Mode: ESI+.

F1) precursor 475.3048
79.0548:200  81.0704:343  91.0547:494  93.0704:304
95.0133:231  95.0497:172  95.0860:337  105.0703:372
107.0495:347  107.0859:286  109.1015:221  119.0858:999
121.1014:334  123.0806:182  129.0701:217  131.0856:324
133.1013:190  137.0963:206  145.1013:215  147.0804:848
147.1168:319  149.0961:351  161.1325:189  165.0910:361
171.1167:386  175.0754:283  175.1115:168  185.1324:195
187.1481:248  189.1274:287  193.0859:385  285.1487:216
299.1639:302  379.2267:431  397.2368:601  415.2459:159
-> The ion is C28H43O6+. Elutes at 636 s.
Assigned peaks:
79.0548 = C6H7+
81.0704 = C6H9+
91.0547 = C7H7+
93.0704 = C7H9+
95.0133 = C5H3O2+
95.0497 = C6H7O+
95.0860 = C7H11+
105.0703 = C8H9+
107.0495 = C7H7O+
107.0859 = C8H11+
109.1015 = C8H13+
119.0858 = C9H11+
129.0701 = C10H9+
131.0856 = C10H11+
145.1013 = C11H13+
147.0804 = C10H11O+
147.1168 = C11H15+
161.1325 = C12H17+
165.0910 = C10H13O2+
171.1167 = C13H15+
175.0754 = C11H11O2+
175.1115 = C12H15O+
185.1324 = C14H17+
187.1481 = C14H19+
189.1274 = C13H17O+
193.0859 = C11H13O3+
285.1487 = C18H21O3+
299.1639 = C19H23O3+
379.2267 = C25H31O3+
Candidates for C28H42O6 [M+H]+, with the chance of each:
Ambruticin, CCC1OC(C(C)=CC(C)C=CC2C(C)C2C=CC2OC(CC(=O)O)CC(O)C2O)CC=C1C: 34%
something else: 66%

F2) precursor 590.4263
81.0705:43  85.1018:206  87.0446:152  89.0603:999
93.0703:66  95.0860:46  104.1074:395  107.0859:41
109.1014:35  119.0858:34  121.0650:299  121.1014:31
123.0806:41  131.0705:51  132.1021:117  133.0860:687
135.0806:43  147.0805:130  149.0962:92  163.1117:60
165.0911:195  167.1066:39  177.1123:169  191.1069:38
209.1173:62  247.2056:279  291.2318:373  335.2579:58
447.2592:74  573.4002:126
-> The ion is C31H60NO9+. Elutes at 637 s.
Assigned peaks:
81.0705 = C6H9+
85.1018 = C6H13+
87.0446 = C4H7O2+
93.0703 = C7H9+
95.0860 = C7H11+
107.0859 = C8H11+
121.0650 = C8H9O+
131.0705 = C6H11O3+
147.0805 = C10H11O+
163.1117 = C11H15O+
165.0911 = C10H13O2+
209.1173 = C12H17O3+
247.2056 = C17H27O+
291.2318 = C19H31O2+
447.2592 = C22H39O9+
573.4002 = C31H57O9+

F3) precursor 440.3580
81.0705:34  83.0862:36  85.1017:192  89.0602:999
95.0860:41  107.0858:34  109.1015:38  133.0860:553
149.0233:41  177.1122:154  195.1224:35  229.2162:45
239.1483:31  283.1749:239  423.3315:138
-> Likely formula C22H46O7 ([M+NH4]+, ion C22H50NO7+). Elutes at 618 s.
Assigned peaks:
85.1017 = C6H13+
89.0602 = C4H9O2+
95.0860 = C7H11+
177.1122 = C8H17O4+
229.2162 = C14H29O2+
283.1749 = C12H27O7+
423.3315 = C22H47O7+
Candidates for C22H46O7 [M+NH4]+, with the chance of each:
CCCCCCCCCCOCCOCCOCCOCCOCCOCCO: 45%
CC(C)CCCCCCCOCCOCCOCCOCCOCCOCCO: 6%
something else: 49%

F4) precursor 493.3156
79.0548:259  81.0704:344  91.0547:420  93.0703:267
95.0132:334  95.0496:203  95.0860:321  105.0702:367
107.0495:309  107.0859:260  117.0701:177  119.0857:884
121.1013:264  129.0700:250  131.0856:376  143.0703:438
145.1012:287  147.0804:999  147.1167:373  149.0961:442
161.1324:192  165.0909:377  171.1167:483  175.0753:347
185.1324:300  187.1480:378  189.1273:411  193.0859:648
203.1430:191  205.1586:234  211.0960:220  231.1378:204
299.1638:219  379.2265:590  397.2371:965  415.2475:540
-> The ion is C28H45O7+. Elutes at 635 s.
Assigned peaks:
79.0548 = C6H7+
81.0704 = C6H9+
91.0547 = C7H7+
93.0703 = C7H9+
95.0132 = C5H3O2+
95.0496 = C6H7O+
95.0860 = C7H11+
105.0702 = C8H9+
107.0495 = C7H7O+
107.0859 = C8H11+
117.0701 = C9H9+
119.0857 = C9H11+
129.0700 = C10H9+
131.0856 = C10H11+
143.0703 = C7H11O3+
145.1012 = C11H13+
147.0804 = C10H11O+
147.1167 = C11H15+
161.1324 = C12H17+
165.0909 = C10H13O2+
171.1167 = C13H15+
175.0753 = C11H11O2+
185.1324 = C14H17+
187.1480 = C14H19+
189.1273 = C13H17O+
193.0859 = C11H13O3+
203.1430 = C14H19O+
205.1586 = C14H21O+
211.0960 = C11H15O4+
231.1378 = C15H19O2+
379.2265 = C25H31O3+
397.2371 = C25H33O4+
415.2475 = C25H35O5+

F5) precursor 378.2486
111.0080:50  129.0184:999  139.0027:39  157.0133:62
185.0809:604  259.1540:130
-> Tributyl citrate, C18H32O7, [M+NH4]+, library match (level 2). SMILES CCCCOC(=O)CC(O)(CC(=O)OCCCC)C(=O)OCCCC. Elutes at 631 s.
Assigned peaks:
111.0080 = C5H3O3+
129.0184 = C5H5O4+
157.0133 = C6H5O5+
185.0809 = C9H13O4+
259.1540 = C13H23O5+

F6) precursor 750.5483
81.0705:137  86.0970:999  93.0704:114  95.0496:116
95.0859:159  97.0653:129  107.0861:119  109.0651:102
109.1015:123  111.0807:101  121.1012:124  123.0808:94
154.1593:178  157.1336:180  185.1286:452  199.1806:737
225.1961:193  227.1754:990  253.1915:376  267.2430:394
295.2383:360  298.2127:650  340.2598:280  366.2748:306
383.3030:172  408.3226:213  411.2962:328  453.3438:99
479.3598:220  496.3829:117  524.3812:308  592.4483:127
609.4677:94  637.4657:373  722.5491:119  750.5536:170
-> Likely formula C39H71N7O7 ([M+H]+, ion C39H72N7O7+). Elutes at 613 s.
Assigned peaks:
81.0705 = C6H9+
86.0970 = C5H12N+
93.0704 = C7H9+
95.0496 = C6H7O+
95.0859 = C7H11+
97.0653 = C6H9O+
107.0861 = C8H11+
109.0651 = C7H9O+
109.1015 = C8H13+
111.0807 = C7H11O+
154.1593 = C10H20N+
157.1336 = C8H17N2O+
185.1286 = C9H17N2O2+
199.1806 = C11H23N2O+
225.1961 = C13H25N2O+
227.1754 = C12H23N2O2+
253.1915 = C14H25N2O2+
267.2430 = C16H31N2O+
295.2383 = C17H31N2O2+
298.2127 = C15H28N3O3+
340.2598 = C18H34N3O3+
383.3030 = C20H39N4O3+
408.3226 = C23H42N3O3+
453.3438 = C24H45N4O4+
479.3598 = C26H47N4O4+
496.3829 = C21H50N7O6+
524.3812 = C27H50N5O5+
592.4483 = C37H58N3O3+
637.4657 = C33H61N6O6+
750.5536 = C39H72N7O7+ precursor
Candidates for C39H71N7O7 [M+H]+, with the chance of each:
CC(C)CC1NC(=O)C(C)NC(=O)C(CC(C)C)NC(=O)C(CC(C)C)NC(=O)C(CC(C)C)NC(=O)C(CC(C)C)NC(=O)C(CC(C)C)NC1=O (in silico): 13%
something else: 87%

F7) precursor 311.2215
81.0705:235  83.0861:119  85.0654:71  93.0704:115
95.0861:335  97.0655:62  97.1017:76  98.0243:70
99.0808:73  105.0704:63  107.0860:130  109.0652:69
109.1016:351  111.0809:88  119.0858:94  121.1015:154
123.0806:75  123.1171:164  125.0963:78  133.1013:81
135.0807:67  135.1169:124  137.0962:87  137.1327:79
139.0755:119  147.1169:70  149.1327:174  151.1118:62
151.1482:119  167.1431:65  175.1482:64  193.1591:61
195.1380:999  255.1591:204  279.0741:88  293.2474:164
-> The ion is C18H31O4+. Elutes at 632 s.
Assigned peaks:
81.0705 = C6H9+
83.0861 = C6H11+
85.0654 = C5H9O+
93.0704 = C7H9+
95.0861 = C7H11+
97.0655 = C6H9O+
97.1017 = C7H13+
99.0808 = C6H11O+
105.0704 = C8H9+
107.0860 = C8H11+
109.0652 = C7H9O+
109.1016 = C8H13+
111.0809 = C7H11O+
119.0858 = C9H11+
123.1171 = C9H15+
125.0963 = C8H13O+
135.1169 = C10H15+
137.1327 = C10H17+
139.0755 = C8H11O2+
147.1169 = C11H15+
149.1327 = C11H17+
151.1118 = C10H15O+
151.1482 = C11H19+
167.1431 = C11H19O+
175.1482 = C13H19+
193.1591 = C13H21O+
195.1380 = C12H19O2+
255.1591 = C14H23O4+

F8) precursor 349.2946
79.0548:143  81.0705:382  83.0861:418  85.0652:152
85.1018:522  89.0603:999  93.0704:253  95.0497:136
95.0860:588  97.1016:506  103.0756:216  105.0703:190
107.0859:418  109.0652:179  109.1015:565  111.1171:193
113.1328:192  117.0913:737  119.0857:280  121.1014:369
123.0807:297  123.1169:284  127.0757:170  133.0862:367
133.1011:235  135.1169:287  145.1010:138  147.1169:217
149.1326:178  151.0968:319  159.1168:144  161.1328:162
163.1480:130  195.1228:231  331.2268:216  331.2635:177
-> Likely formula C19H40O5 ([M+H]+, ion C19H41O5+). Class: Organooxygen compounds. Elutes at 634 s.
Assigned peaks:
79.0548 = C6H7+
81.0705 = C6H9+
83.0861 = C6H11+
85.0652 = C5H9O+
85.1018 = C6H13+
93.0704 = C7H9+
95.0497 = C6H7O+
95.0860 = C7H11+
97.1016 = C7H13+
103.0756 = C5H11O2+
105.0703 = C8H9+
107.0859 = C8H11+
109.0652 = C7H9O+
109.1015 = C8H13+
111.1171 = C8H15+
113.1328 = C8H17+
117.0913 = C6H13O2+
119.0857 = C9H11+
123.1169 = C9H15+
127.0757 = C7H11O2+
135.1169 = C10H15+
145.1010 = C11H13+
147.1169 = C11H15+
149.1326 = C11H17+
151.0968 = C6H15O4+
159.1168 = C12H15+
161.1328 = C12H17+
163.1480 = C12H19+
195.1228 = C8H19O5+
Candidates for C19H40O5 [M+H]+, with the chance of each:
2-[2-[2-(2-undecoxyethoxy)ethoxy]ethoxy]ethanol, CCCCCCCCCCCOCCOCCOCCOCCO: 11%
something else: 89%

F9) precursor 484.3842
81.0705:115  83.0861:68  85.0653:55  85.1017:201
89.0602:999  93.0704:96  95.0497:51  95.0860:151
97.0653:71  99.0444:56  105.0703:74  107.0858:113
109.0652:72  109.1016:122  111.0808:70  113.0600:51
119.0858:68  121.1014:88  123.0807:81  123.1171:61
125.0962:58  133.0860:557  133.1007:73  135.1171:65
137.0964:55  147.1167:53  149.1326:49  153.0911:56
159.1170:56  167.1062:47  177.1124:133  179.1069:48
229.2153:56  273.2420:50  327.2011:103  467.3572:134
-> Likely formula C24H50O8 ([M+NH4]+, ion C24H54NO8+). Elutes at 618 s.
Assigned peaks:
81.0705 = C6H9+
83.0861 = C6H11+
85.0653 = C5H9O+
85.1017 = C6H13+
89.0602 = C4H9O2+
93.0704 = C7H9+
95.0497 = C6H7O+
95.0860 = C7H11+
97.0653 = C6H9O+
99.0444 = C5H7O2+
105.0703 = C8H9+
107.0858 = C8H11+
109.0652 = C7H9O+
109.1016 = C8H13+
111.0808 = C7H11O+
113.0600 = C6H9O2+
119.0858 = C9H11+
123.1171 = C9H15+
125.0962 = C8H13O+
135.1171 = C10H15+
147.1167 = C11H15+
149.1326 = C11H17+
153.0911 = C9H13O2+
159.1170 = C12H15+
167.1062 = C10H15O2+
177.1124 = C8H17O4+
179.1069 = C11H15O2+
327.2011 = C14H31O8+
Candidates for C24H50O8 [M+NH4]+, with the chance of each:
CCCCCCCCCCOCCOCCOCCOCCOCCOCCOCCO: 50%
something else: 50%

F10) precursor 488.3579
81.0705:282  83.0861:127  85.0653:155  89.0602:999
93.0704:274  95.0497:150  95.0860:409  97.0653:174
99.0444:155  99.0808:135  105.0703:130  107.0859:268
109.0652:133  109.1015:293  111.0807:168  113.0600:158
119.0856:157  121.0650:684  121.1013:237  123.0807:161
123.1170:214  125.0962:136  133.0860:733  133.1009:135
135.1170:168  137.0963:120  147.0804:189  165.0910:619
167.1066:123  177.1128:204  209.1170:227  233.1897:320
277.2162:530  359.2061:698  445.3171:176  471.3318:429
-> Likely formula C26H46O7 ([M+NH4]+, ion C26H50NO7+). Elutes at 623 s.
Assigned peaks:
81.0705 = C6H9+
83.0861 = C6H11+
85.0653 = C5H9O+
93.0704 = C7H9+
95.0497 = C6H7O+
95.0860 = C7H11+
97.0653 = C6H9O+
99.0444 = C5H7O2+
99.0808 = C6H11O+
105.0703 = C8H9+
107.0859 = C8H11+
109.0652 = C7H9O+
109.1015 = C8H13+
111.0807 = C7H11O+
113.0600 = C6H9O2+
119.0856 = C9H11+
121.0650 = C8H9O+
123.1170 = C9H15+
125.0962 = C8H13O+
135.1170 = C10H15+
147.0804 = C10H11O+
165.0910 = C10H13O2+
167.1066 = C10H15O2+
209.1170 = C12H17O3+
233.1897 = C16H25O+
359.2061 = C18H31O7+
445.3171 = C24H45O7+
471.3318 = C26H47O7+
Candidates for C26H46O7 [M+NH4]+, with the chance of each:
CC(C)(C)CC(C)(C)c1ccc(OCCOCCOCCOCCOCCOCCO)cc1: 51%
something else: 49%

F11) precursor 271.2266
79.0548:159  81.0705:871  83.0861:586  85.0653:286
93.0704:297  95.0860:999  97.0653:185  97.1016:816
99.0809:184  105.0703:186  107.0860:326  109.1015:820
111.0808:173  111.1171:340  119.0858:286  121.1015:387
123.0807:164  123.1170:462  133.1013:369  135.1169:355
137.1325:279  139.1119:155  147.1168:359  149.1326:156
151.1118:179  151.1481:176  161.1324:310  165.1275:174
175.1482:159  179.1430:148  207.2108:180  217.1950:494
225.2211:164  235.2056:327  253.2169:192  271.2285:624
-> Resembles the [M+H]+ spectrum of 12-Hydroxy lauric acid (O=C(O)CCCCCCCCCCCO, m/z 217.1798); the precursor differs by +C4H6. (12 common, 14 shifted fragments) So [M+H]+ of C16H30O3. Treat the relationship as a lead only. Elutes at 616 s.
Assigned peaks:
79.0548 = C6H7+
81.0705 = C6H9+
83.0861 = C6H11+
85.0653 = C5H9O+
93.0704 = C7H9+
95.0860 = C7H11+
97.0653 = C6H9O+
97.1016 = C7H13+
99.0809 = C6H11O+
107.0860 = C8H11+
109.1015 = C8H13+
111.0808 = C7H11O+
111.1171 = C8H15+
123.1170 = C9H15+
135.1169 = C10H15+
137.1325 = C10H17+
139.1119 = C9H15O+
147.1168 = C11H15+
149.1326 = C11H17+
151.1481 = C11H19+
175.1482 = C13H19+
217.1950 = C16H25+
235.2056 = C16H27O+
253.2169 = C16H29O2+
271.2285 = C16H31O3+ precursor

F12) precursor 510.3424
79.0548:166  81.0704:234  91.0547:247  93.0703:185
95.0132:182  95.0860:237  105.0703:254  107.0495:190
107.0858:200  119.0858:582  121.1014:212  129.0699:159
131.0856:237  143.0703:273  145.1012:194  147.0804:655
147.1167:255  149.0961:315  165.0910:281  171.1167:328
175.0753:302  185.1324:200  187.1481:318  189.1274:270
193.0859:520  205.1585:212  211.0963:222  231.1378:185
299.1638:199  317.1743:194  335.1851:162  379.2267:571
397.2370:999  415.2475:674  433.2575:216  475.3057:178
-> The ion is C28H48NO7+. Elutes at 636 s.
Assigned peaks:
79.0548 = C6H7+
81.0704 = C6H9+
91.0547 = C7H7+
93.0703 = C7H9+
95.0132 = C5H3O2+
95.0860 = C7H11+
105.0703 = C8H9+
107.0495 = C7H7O+
107.0858 = C8H11+
119.0858 = C9H11+
129.0699 = C10H9+
131.0856 = C10H11+
143.0703 = C7H11O3+
145.1012 = C11H13+
147.0804 = C10H11O+
147.1167 = C11H15+
165.0910 = C10H13O2+
171.1167 = C13H15+
175.0753 = C11H11O2+
185.1324 = C14H17+
187.1481 = C14H19+
189.1274 = C13H17O+
193.0859 = C11H13O3+
205.1585 = C14H21O+
211.0963 = C11H15O4+
231.1378 = C15H19O2+
335.1851 = C19H27O5+
379.2267 = C25H31O3+
397.2370 = C25H33O4+
415.2475 = C25H35O5+
475.3057 = C28H43O6+

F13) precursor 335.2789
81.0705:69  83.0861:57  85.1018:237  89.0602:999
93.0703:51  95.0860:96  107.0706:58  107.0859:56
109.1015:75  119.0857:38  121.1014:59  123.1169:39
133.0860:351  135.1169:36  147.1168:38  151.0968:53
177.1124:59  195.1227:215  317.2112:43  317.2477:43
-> Likely formula C18H38O5 ([M+H]+, ion C18H39O5+). Class: Organooxygen compounds. Elutes at 620 s.
Assigned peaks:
81.0705 = C6H9+
83.0861 = C6H11+
85.1018 = C6H13+
93.0703 = C7H9+
95.0860 = C7H11+
107.0706 = C4H11O3+
107.0859 = C8H11+
109.1015 = C8H13+
151.0968 = C6H15O4+
195.1227 = C8H19O5+
Candidates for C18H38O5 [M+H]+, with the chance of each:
2-[2-[2-(2-decoxyethoxy)ethoxy]ethoxy]ethanol, CCCCCCCCCCOCCOCCOCCOCCO: 30%
2-[2-[2-[2-(3-methylnonoxy)ethoxy]ethoxy]ethoxy]ethanol, CCCCCCC(C)CCOCCOCCOCCOCCO: 7%
2-[2-[2-[2-(8-methylnonoxy)ethoxy]ethoxy]ethoxy]ethanol, CC(C)CCCCCCCOCCOCCOCCOCCO: 6%
2-[2-[2-[2-(7-methylnonoxy)ethoxy]ethoxy]ethoxy]ethanol, CCC(C)CCCCCCOCCOCCOCCOCCO: 3%
something else: 54%

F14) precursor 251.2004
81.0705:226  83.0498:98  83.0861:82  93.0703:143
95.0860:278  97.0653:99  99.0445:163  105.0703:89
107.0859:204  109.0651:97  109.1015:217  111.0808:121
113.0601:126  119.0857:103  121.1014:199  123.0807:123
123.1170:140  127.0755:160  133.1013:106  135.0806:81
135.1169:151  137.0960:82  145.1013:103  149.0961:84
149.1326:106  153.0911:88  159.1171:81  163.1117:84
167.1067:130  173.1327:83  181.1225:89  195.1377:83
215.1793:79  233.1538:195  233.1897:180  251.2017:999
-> The ion is C16H27O2+. Elutes at 642 s.
Assigned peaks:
81.0705 = C6H9+
83.0498 = C5H7O+
83.0861 = C6H11+
93.0703 = C7H9+
95.0860 = C7H11+
97.0653 = C6H9O+
99.0445 = C5H7O2+
105.0703 = C8H9+
107.0859 = C8H11+
109.0651 = C7H9O+
109.1015 = C8H13+
111.0808 = C7H11O+
113.0601 = C6H9O2+
119.0857 = C9H11+
123.1170 = C9H15+
127.0755 = C7H11O2+
135.1169 = C10H15+
149.1326 = C11H17+
153.0911 = C9H13O2+
163.1117 = C11H15O+
167.1067 = C10H15O2+
173.1327 = C13H17+
181.1225 = C11H17O2+
195.1377 = C12H19O2+
215.1793 = C16H23+
233.1897 = C16H25O+
251.2017 = C16H27O2+ precursor

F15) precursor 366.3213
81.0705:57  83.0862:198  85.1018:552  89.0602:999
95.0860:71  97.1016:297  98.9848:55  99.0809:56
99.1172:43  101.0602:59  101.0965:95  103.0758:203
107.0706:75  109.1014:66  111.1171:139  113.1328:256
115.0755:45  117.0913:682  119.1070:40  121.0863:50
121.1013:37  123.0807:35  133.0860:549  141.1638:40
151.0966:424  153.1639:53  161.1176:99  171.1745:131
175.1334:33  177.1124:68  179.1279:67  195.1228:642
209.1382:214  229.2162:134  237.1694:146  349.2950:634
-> Likely formula C19H40O5 ([M+NH4]+, ion C19H44NO5+). Elutes at 634 s.
Assigned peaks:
81.0705 = C6H9+
83.0862 = C6H11+
85.1018 = C6H13+
95.0860 = C7H11+
97.1016 = C7H13+
99.0809 = C6H11O+
99.1172 = C7H15+
101.0602 = C5H9O2+
101.0965 = C6H13O+
103.0758 = C5H11O2+
107.0706 = C4H11O3+
109.1014 = C8H13+
111.1171 = C8H15+
113.1328 = C8H17+
115.0755 = C6H11O2+
117.0913 = C6H13O2+
119.1070 = C6H15O2+
151.0966 = C6H15O4+
153.1639 = C11H21+
161.1176 = C8H17O3+
171.1745 = C11H23O+
179.1279 = C8H19O4+
195.1228 = C8H19O5+
209.1382 = C9H21O5+
237.1694 = C11H25O5+
349.2950 = C19H41O5+

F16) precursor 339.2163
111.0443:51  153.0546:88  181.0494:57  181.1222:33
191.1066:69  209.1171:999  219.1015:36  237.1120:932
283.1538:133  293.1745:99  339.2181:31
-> Likely formula C19H30O5 ([M+H]+, ion C19H31O5+). Elutes at 618 s.
Assigned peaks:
111.0443 = C6H7O2+
153.0546 = C8H9O3+
181.0494 = C9H9O4+
191.1066 = C12H15O2+
209.1171 = C12H17O3+
237.1120 = C13H17O4+
283.1538 = C15H23O5+
293.1745 = C17H25O4+
339.2181 = C19H31O5+ precursor

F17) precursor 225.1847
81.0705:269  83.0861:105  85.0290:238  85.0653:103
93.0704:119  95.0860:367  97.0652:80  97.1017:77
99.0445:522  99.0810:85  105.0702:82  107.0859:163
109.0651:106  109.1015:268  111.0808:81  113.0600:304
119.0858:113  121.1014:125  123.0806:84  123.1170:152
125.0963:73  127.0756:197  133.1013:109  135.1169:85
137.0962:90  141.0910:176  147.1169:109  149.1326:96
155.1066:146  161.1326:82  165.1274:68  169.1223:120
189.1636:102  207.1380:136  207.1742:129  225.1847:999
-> The ion is C14H25O2+. Elutes at 637 s.
Assigned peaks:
81.0705 = C6H9+
83.0861 = C6H11+
85.0290 = C4H5O2+
85.0653 = C5H9O+
93.0704 = C7H9+
95.0860 = C7H11+
97.0652 = C6H9O+
97.1017 = C7H13+
99.0445 = C5H7O2+
99.0810 = C6H11O+
105.0702 = C8H9+
107.0859 = C8H11+
109.0651 = C7H9O+
109.1015 = C8H13+
111.0808 = C7H11O+
113.0600 = C6H9O2+
119.0858 = C9H11+
123.1170 = C9H15+
125.0963 = C8H13O+
127.0756 = C7H11O2+
135.1169 = C10H15+
141.0910 = C8H13O2+
147.1169 = C11H15+
149.1326 = C11H17+
155.1066 = C9H15O2+
161.1326 = C12H17+
165.1274 = C11H17O+
169.1223 = C10H17O2+
189.1636 = C14H21+
207.1742 = C14H23O+
225.1847 = C14H25O2+ precursor

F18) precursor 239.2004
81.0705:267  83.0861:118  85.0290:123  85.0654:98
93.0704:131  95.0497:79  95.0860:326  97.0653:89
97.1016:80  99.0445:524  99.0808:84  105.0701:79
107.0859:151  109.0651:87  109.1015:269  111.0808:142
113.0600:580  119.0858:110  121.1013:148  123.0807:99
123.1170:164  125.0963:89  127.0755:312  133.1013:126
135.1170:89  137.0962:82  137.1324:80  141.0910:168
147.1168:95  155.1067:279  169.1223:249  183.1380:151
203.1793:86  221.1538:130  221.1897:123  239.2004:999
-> Likely formula C15H26O2 ([M+H]+, ion C15H27O2+). Elutes at 642 s.
Assigned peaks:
81.0705 = C6H9+
83.0861 = C6H11+
85.0290 = C4H5O2+
85.0654 = C5H9O+
93.0704 = C7H9+
95.0497 = C6H7O+
95.0860 = C7H11+
97.0653 = C6H9O+
97.1016 = C7H13+
99.0445 = C5H7O2+
99.0808 = C6H11O+
105.0701 = C8H9+
107.0859 = C8H11+
109.0651 = C7H9O+
109.1015 = C8H13+
111.0808 = C7H11O+
113.0600 = C6H9O2+
119.0858 = C9H11+
123.1170 = C9H15+
125.0963 = C8H13O+
127.0755 = C7H11O2+
135.1170 = C10H15+
137.1324 = C10H17+
141.0910 = C8H13O2+
155.1067 = C9H15O2+
169.1223 = C10H17O2+
183.1380 = C11H19O2+
203.1793 = C15H23+
221.1897 = C15H25O+
239.2004 = C15H27O2+ precursor

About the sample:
Study organism: Lingulodinium
Instrument: Q Exactive
Sample metadata: method: positive mode; material: sea spray aerosol (PPL extracted); setting: coastal pier, red tide bloom
Dataset: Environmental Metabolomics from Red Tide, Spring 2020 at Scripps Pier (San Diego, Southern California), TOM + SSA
